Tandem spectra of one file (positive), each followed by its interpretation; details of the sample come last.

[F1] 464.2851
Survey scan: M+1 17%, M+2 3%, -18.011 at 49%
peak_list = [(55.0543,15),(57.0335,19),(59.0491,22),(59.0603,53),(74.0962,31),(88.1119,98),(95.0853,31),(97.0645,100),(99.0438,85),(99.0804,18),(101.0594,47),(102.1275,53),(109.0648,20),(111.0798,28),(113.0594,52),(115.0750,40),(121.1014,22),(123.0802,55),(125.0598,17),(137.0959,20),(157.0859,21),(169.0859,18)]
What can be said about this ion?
Tentative composition C22H42NO9+. (p = 0.75). tR 1674 s. Collision energy 30.
Assigned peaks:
  55.0543 = C4H7+
  57.0335 = C3H5O+
  59.0491 = C3H7O+
  95.0853 = C7H11+
  97.0645 = C6H9O+
  99.0438 = C5H7O2+
  99.0804 = C6H11O+
  101.0594 = C5H9O2+
  109.0648 = C7H9O+
  111.0798 = C7H11O+
  113.0594 = C6H9O2+
  115.0750 = C6H11O2+
  121.1014 = C9H13+
  123.0802 = C8H11O+
  125.0598 = C7H9O2+
  137.0959 = C9H13O+
  157.0859 = C8H13O3+
  169.0859 = C9H13O3+

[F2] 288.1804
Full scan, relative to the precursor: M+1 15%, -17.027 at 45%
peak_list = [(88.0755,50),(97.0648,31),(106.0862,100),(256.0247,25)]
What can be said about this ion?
Ion formula C14H26NO5+; adduct and structure open. (p = 0.97). tR 1674 s. Collision energy 30.
Assigned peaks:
  88.0755 = C4H10NO+
  97.0648 = C6H9O+
  106.0862 = C4H12NO2+

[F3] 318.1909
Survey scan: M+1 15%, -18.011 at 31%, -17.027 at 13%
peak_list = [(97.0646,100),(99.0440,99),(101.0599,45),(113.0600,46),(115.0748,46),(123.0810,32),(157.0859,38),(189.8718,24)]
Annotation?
Tentative composition C15H28NO6+. (p = 0.87). tR 1676 s. Collision energy 30.
Assigned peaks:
  97.0646 = C6H9O+
  99.0440 = C5H7O2+
  101.0599 = C5H9O2+
  113.0600 = C6H9O2+
  115.0748 = C6H11O2+
  123.0810 = C8H11O+
  157.0859 = C8H13O3+

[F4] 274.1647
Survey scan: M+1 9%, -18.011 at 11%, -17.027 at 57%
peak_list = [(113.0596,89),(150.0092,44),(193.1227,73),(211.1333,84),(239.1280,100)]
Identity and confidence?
Ion formula C13H24NO5+; adduct and structure open. (p = 0.91). tR 1676 s. Collision energy 30.
Assigned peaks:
  113.0596 = C6H9O2+
  193.1227 = C12H17O2+
  211.1333 = C12H19O3+
  239.1280 = C13H19O4+

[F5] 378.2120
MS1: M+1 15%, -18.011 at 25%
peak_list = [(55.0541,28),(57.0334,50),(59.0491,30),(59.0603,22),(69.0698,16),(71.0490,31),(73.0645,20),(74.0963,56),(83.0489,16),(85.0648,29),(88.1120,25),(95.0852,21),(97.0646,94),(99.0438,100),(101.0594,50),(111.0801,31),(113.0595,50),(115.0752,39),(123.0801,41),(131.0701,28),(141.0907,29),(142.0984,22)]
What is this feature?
Ion formula C17H32NO8+; adduct and structure open. (p = 0.91). tR 1679 s. Collision energy 30.
Assigned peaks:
  55.0541 = C4H7+
  57.0334 = C3H5O+
  59.0491 = C3H7O+
  69.0698 = C5H9+
  71.0490 = C4H7O+
  73.0645 = C4H9O+
  83.0489 = C5H7O+
  85.0648 = C5H9O+
  95.0852 = C7H11+
  97.0646 = C6H9O+
  99.0438 = C5H7O2+
  101.0594 = C5H9O2+
  111.0801 = C7H11O+
  113.0595 = C6H9O2+
  115.0752 = C6H11O2+
  123.0801 = C8H11O+
  131.0701 = C6H11O3+
  141.0907 = C8H13O2+

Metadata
Source: Caenorhabditis elegans
MS platform: Thermo Orbitrap ID-X Tribrid
Method: positive mode lipidomics, C18
Material: whole worms (day 1 adults)
Medium: NGM plates with OP50, 51 mM NaCl
Genotype: osm-8(dr170) mutant
Time: day 1 adult
This injection: sample source: C.Elegans tissue
Dataset: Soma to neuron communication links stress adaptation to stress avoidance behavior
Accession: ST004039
